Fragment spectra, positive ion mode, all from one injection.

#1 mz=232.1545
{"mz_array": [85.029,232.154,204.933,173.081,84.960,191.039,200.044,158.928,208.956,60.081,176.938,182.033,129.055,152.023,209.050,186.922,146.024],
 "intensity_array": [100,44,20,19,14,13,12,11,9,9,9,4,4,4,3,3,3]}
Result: CAR 4:0, C11H21NO4, [M+H]+; acylcarnitine by its class-specific fragments. It comes off at 36 s.
Fragment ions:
- 232.154 = C11H22NO4+ precursor
- 173.081 = C8H13O4+ (C3H9N lost)
- 129.055 = C6H9O3+
- 85.029 = C4H5O2+
- 60.081 = C3H10N+

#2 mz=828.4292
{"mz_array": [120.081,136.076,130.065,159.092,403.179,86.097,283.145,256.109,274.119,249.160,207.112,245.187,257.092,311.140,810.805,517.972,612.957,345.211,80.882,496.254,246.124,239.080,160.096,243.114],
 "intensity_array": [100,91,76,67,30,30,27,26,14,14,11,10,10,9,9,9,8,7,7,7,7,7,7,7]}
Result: Likely formula C44H57N7O9 ([M+H]+, ion C44H58N7O9+). It comes off at 222 s.
Fragment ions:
- 311.140 = C18H19N2O3+
- 283.145 = C17H19N2O2+
- 274.119 = C14H16N3O3+
- 257.092 = C14H13N2O3+
- 256.109 = C14H14N3O2+
- 249.160 = C14H21N2O2+
- 246.124 = C13H16N3O2+
- 245.187 = C12H25N2O3+
- 243.114 = C14H15N2O2+
- 207.112 = C11H15N2O2+
- 159.092 = C10H11N2+
- 136.076 = C8H10NO+
- 130.065 = C9H8N+
- 120.081 = C8H10N+
- 86.097 = C5H12N+

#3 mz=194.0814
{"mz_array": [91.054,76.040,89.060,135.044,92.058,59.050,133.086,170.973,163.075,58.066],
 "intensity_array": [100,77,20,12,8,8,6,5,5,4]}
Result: [M+H]+ of C10H11NO3: Phenylacetylglycine, O=C(O)CNC(=O)Cc1ccccc1. Class: Carboxylic acids and derivatives. It comes off at 111 s.
Fragment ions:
- 135.044 = C8H7O2+ (C2H5NO lost)
- 91.054 = C7H7+ benzyl/tropylium
- 89.060 = C4H9O2+
- 76.040 = C2H6NO2+
- 59.050 = C3H7O+
- 58.066 = C3H8N+
Ranked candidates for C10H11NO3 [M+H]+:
- Phenylacetylglycine, O=C(O)CNC(=O)Cc1ccccc1, p=0.90
- none of these, p=0.10

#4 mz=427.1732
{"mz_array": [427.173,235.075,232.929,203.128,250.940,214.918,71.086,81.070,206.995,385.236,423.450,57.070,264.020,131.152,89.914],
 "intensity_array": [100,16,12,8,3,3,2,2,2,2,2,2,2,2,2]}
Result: Likely formula C22H28O7 ([M+Na]+, ion C22H28NaO7+). This ion alone may not settle the call. It comes off at 231 s.
Fragment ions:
- 427.173 = C22H28NaO7+ precursor
- 235.075 = C14H12NaO2+
- 203.128 = C10H19O4+
- 81.070 = C6H9+
- 71.086 = C5H11+
- 57.070 = C4H9+

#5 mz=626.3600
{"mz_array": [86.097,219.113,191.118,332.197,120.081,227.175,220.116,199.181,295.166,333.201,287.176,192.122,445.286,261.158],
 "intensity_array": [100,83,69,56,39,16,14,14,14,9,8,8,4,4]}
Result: Likely formula C33H47N5O7 ([M+H]+, ion C33H48N5O7+). It comes off at 189 s.
Fragment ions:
- 445.286 = C29H37N2O2+
- 332.197 = C18H26N3O3+
- 295.166 = C15H23N2O4+
- 287.176 = C17H23N2O2+
- 227.175 = C12H23N2O2+
- 219.113 = C12H15N2O2+
- 199.181 = C11H23N2O+
- 191.118 = C11H15N2O+
- 120.081 = C8H10N+
- 86.097 = C5H12N+
Ranked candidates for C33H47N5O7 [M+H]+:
- CC(C)CC(NC(=O)C(CC(C)C)NC(=O)C(Cc1ccccc1)NC(=O)C(C)N)C(=O)NC(Cc1ccc(O)cc1)C(=O)O (in silico), p=0.10
- none of these, p=0.90

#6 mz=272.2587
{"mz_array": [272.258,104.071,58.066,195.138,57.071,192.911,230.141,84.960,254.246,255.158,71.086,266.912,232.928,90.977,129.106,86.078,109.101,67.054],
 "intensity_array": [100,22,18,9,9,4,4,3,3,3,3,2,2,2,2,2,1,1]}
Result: Ion formula C16H34NO2+; adduct and structure open. It comes off at 269 s.
Fragment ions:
- 272.258 = C16H34NO2+ precursor
- 254.246 = C16H32NO+ (H2O lost)
- 109.101 = C8H13+
- 104.071 = C4H10NO2+
- 71.086 = C5H11+
- 67.054 = C5H7+
- 58.066 = C3H8N+
- 57.071 = C4H9+
Ranked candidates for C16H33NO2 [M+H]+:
- 2-(Dodecyldimethylammonio)acetate, CCCCCCCCCCCC[N+](C)(C)CC(=O)[O-], p=0.30
- none of these, p=0.70

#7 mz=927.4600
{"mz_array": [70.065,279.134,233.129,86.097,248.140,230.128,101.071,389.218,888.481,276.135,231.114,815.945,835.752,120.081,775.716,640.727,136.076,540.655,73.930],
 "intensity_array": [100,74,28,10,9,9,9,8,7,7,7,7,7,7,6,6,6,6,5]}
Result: Likely formula C48H62N8O11 ([M+H]+, ion C48H63N8O11+). It comes off at 181 s.
Fragment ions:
- 276.135 = C14H18N3O3+
- 248.140 = C13H18N3O2+
- 233.129 = C13H17N2O2+
- 231.114 = C13H15N2O2+
- 136.076 = C8H10NO+
- 120.081 = C8H10N+
- 101.071 = C4H9N2O+
- 86.097 = C5H12N+
- 70.065 = C4H8N+

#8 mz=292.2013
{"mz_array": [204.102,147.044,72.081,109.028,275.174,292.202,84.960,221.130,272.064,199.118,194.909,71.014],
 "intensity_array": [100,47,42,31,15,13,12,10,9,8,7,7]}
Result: Likely formula C16H25N3O2 ([M+H]+, ion C16H26N3O2+). It comes off at 31 s.
Fragment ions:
- 292.202 = C16H26N3O2+ precursor
- 275.174 = C16H23N2O2+ (NH3 lost)
- 221.130 = C12H17N2O2+ (C4H9N lost)
- 204.102 = C12H14NO2+ (C4H12N2 lost)
- 147.044 = C9H7O2+
- 109.028 = C6H5O2+
- 72.081 = C4H10N+
- 71.014 = C3H3O2+
Ranked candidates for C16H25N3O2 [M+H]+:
- NCCCCNCCCNC(=O)C=Cc1ccc(O)cc1 (in silico), p=0.12
- p-Coumaroyl spermidine, NCCCNCCCCNC(=O)C=Cc1ccc(O)cc1, p=0.05
- NCCCCNCCCNC(=O)C=Cc1cccc(O)c1 (in silico), p=0.05
- NCCCNCCCCNC(=O)C=Cc1cccc(O)c1, p=0.05
- none of these, p=0.73

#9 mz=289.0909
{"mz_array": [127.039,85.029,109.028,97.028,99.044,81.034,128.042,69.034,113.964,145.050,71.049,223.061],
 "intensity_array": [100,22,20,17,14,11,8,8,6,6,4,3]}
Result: Ion formula C12H17O8+; adduct and structure open. It comes off at 21 s.
Fragment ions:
- 145.050 = C6H9O4+
- 127.039 = C6H7O3+
- 109.028 = C6H5O2+
- 99.044 = C5H7O2+
- 97.028 = C5H5O2+
- 85.029 = C4H5O2+
- 81.034 = C5H5O+
- 69.034 = C4H5O+

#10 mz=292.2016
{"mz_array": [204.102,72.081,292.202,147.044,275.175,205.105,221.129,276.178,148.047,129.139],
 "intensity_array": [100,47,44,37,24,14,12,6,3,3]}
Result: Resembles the [M+H]+ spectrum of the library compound (NCCCCNCCCNC(=O)C=Cc1ccccc1, m/z 276.2070); the precursor differs by +O. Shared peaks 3, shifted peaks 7. Ion C16H26N3O2+, neutral C16H25N3O2. Reads as an extra oxygen (hydroxylated or oxidized form). It comes off at 150 s.
Fragment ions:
- 292.202 = C16H26N3O2+ precursor
- 275.175 = C16H23N2O2+ (NH3 lost)
- 221.129 = C12H17N2O2+ (C4H9N lost)
- 204.102 = C12H14NO2+ (C4H12N2 lost)
- 147.044 = C9H7O2+
- 72.081 = C4H10N+

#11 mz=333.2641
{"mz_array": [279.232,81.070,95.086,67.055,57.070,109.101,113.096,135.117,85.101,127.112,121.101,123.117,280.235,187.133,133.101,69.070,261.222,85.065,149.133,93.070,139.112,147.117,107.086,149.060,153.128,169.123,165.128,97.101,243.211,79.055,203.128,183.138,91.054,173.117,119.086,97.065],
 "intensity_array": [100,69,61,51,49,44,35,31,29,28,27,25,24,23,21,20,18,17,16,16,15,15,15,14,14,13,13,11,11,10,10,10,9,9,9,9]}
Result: Likely formula C18H36O5 ([M+H]+, ion C18H37O5+). It comes off at 265 s.
Fragment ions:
- 279.232 = C18H31O2+ (3 H2O lost)
- 261.222 = C18H29O+ (H8O4 lost)
- 243.211 = C18H27+ (H10O5 lost)
- 203.128 = C10H19O4+
- 187.133 = C10H19O3+
- 183.138 = C11H19O2+
- 173.117 = C9H17O3+
- 169.123 = C10H17O2+
- 165.128 = C11H17O+
- 153.128 = C10H17O+
- 149.133 = C11H17+
- 147.117 = C11H15+
- 139.112 = C9H15O+
- 135.117 = C10H15+
- 133.101 = C10H13+
- 127.112 = C8H15O+
- 123.117 = C9H15+
- 121.101 = C9H13+
- 119.086 = C9H11+
- 113.096 = C7H13O+
- 109.101 = C8H13+
- 107.086 = C8H11+
- 97.101 = C7H13+
- 97.065 = C6H9O+
- 95.086 = C7H11+
- 93.070 = C7H9+
- 91.054 = C7H7+
- 85.101 = C6H13+
- 85.065 = C5H9O+
- 81.070 = C6H9+
- 79.055 = C6H7+
- 69.070 = C5H9+
- 67.055 = C5H7+
- 57.070 = C4H9+
Ranked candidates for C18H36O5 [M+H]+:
- CCCCCC(O)C(O)CC(O)CCCCCCCCC(=O)O (in silico), p=0.05
- 9,10,13-trihydroxystearic acid, CCCCCC(O)CCC(O)C(O)CCCCCCCC(=O)O, p=0.04
- 9,12,13-trihydroxyoctadecanoic acid, CCCCCC(O)C(O)CCC(O)CCCCCCCC(=O)O (in silico), p=0.03
- none of these, p=0.88

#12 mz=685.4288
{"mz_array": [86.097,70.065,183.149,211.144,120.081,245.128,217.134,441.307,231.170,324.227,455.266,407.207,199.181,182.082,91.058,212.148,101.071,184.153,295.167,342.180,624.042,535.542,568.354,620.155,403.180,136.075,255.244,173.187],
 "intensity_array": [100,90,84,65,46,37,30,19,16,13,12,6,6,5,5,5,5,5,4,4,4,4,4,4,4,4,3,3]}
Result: Likely formula C36H56N6O7 ([M+H]+, ion C36H57N6O7+). It comes off at 199 s.
Fragment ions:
- 455.266 = C25H35N4O4+
- 245.128 = C14H17N2O2+
- 231.170 = C11H23N2O3+
- 217.134 = C13H17N2O+
- 211.144 = C11H19N2O2+
- 199.181 = C11H23N2O+
- 183.149 = C10H19N2O+
- 182.082 = C9H12NO3+
- 120.081 = C8H10N+
- 101.071 = C4H9N2O+
- 86.097 = C5H12N+
- 70.065 = C4H8N+

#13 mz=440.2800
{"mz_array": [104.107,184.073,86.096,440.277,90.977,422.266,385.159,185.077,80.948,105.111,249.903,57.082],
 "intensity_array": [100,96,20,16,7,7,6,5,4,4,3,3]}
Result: [M+H]+ of LPC 12:0, C20H42NO7P (rule-based lipid annotation). It comes off at 263 s.
Fragment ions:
- 440.277 = C20H43NO7P+ precursor
- 422.266 = C20H41NO6P+ (H2O lost)
- 184.073 = C5H15NO4P+
- 104.107 = C5H14NO+
- 86.096 = C5H12N+

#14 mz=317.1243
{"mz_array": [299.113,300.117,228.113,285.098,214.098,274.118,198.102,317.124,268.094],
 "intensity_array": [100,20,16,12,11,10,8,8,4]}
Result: Likely formula C15H16N4O4 ([M+H]+, ion C15H17N4O4+). It comes off at 149 s.
Fragment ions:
- 317.124 = C15H17N4O4+ precursor
- 299.113 = C15H15N4O3+ (H2O lost)
- 285.098 = C14H13N4O3+ (CH4O lost)
- 274.118 = C14H16N3O3+ (HNCO lost)
- 228.113 = C13H14N3O+ (C2H3NO3 lost)
- 214.098 = C12H12N3O+
- 198.102 = C12H12N3+

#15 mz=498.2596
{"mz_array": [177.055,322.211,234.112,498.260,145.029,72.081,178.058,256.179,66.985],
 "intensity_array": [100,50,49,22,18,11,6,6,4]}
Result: Di-feruloyl-spermidine, COc1cc(C=CC(=O)NCCCCNCCCNC(=O)C=Cc2ccc(O)c(OC)c2)ccc1O or a close isomer (C27H35N3O6, [M+H]+). Class: Phenols. It comes off at 154 s.
Fragment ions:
- 498.260 = C27H36N3O6+ precursor
- 322.211 = C17H28N3O3+
- 256.179 = C16H22N3+
- 234.112 = C13H16NO3+
- 177.055 = C10H9O3+
- 145.029 = C9H5O2+
- 72.081 = C4H10N+
Ranked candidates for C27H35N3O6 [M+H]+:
- Di-feruloyl-spermidine, COc1cc(C=CC(=O)NCCCCNCCCNC(=O)C=Cc2ccc(O)c(OC)c2)ccc1O, p=0.41
- COc1cc(C=CC(=O)NCCCN(CCCCN)C(=O)C=Cc2ccc(O)c(OC)c2)ccc1O, p=0.14
- COc1cc(C=CC(=O)NCCCCN(CCCN)C(=O)C=Cc2ccc(O)c(OC)c2)ccc1O, p=0.10
- none of these, p=0.35

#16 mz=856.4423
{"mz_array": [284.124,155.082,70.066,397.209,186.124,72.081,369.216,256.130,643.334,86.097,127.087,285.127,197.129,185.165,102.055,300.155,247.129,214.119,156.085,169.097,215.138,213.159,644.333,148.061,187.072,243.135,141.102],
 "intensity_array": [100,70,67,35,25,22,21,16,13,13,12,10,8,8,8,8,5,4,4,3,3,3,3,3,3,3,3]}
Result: Likely formula C37H61N9O14 ([M+H]+, ion C37H62N9O14+). It comes off at 133 s.
Fragment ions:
- 214.119 = C9H16N3O3+
- 197.129 = C10H17N2O2+
- 186.124 = C8H16N3O2+
- 185.165 = C10H21N2O+
- 155.082 = C7H11N2O2+
- 127.087 = C6H11N2O+
- 102.055 = C4H8NO2+
- 86.097 = C5H12N+
- 72.081 = C4H10N+
- 70.066 = C4H8N+

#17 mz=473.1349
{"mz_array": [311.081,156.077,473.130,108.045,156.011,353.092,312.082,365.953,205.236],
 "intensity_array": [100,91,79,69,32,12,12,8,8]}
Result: Likely formula C18H24N4O9S ([M+H]+, ion C18H25N4O9S+). Class: Benzene and substituted derivatives. It comes off at 142 s.
Fragment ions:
- 473.130 = C18H25N4O9S+ precursor
- 311.081 = C12H15N4O4S+
- 156.077 = C6H10N3O2+
- 156.011 = C6H6NO2S+
- 108.045 = C6H6NO+
Ranked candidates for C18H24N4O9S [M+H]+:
- COc1cc(NS(=O)(=O)c2ccc(NC3OC(CO)C(O)C(O)C3O)cc2)nc(OC)n1 (in silico), p=0.22
- none of these, p=0.78

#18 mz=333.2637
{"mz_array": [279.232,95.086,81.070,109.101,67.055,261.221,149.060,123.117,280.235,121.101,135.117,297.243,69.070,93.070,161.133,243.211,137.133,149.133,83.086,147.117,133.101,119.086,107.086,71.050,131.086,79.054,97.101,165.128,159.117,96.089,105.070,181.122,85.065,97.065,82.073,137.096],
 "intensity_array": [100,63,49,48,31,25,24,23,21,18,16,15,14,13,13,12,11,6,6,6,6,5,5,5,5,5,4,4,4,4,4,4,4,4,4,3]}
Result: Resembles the [M+H]+ spectrum of 13,14-dihydro Prostaglandin F1-alpha (CCCCCC(O)CCC1C(O)CC(O)C1CCCCCCC(=O)O, m/z 359.2792); the precursor differs by -C2H2. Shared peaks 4, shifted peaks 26. Likely C18H36O5, observed as [M+H]+. The link is tentative. It comes off at 225 s.
Fragment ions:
- 297.243 = C18H33O3+ (2 H2O lost)
- 279.232 = C18H31O2+ (3 H2O lost)
- 261.221 = C18H29O+ (H8O4 lost)
- 243.211 = C18H27+ (H10O5 lost)
- 181.122 = C11H17O2+
- 161.133 = C12H17+
- 159.117 = C12H15+
- 149.133 = C11H17+
- 147.117 = C11H15+
- 137.133 = C10H17+
- 135.117 = C10H15+
- 133.101 = C10H13+
- 131.086 = C10H11+
- 123.117 = C9H15+
- 121.101 = C9H13+
- 119.086 = C9H11+
- 109.101 = C8H13+
- 107.086 = C8H11+
- 105.070 = C8H9+
- 97.101 = C7H13+
- 95.086 = C7H11+
- 93.070 = C7H9+
- 83.086 = C6H11+
- 81.070 = C6H9+
- 79.054 = C6H7+
- 69.070 = C5H9+
- 67.055 = C5H7+

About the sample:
Mass spectrometer: Q Exactive
Study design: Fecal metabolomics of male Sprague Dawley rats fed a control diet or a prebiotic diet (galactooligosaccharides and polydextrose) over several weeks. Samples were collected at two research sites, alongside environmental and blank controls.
Material: food
Run type: medium control
Treatment: prebiotic diet (GOS and PDX)
Title: ONR RatStudy
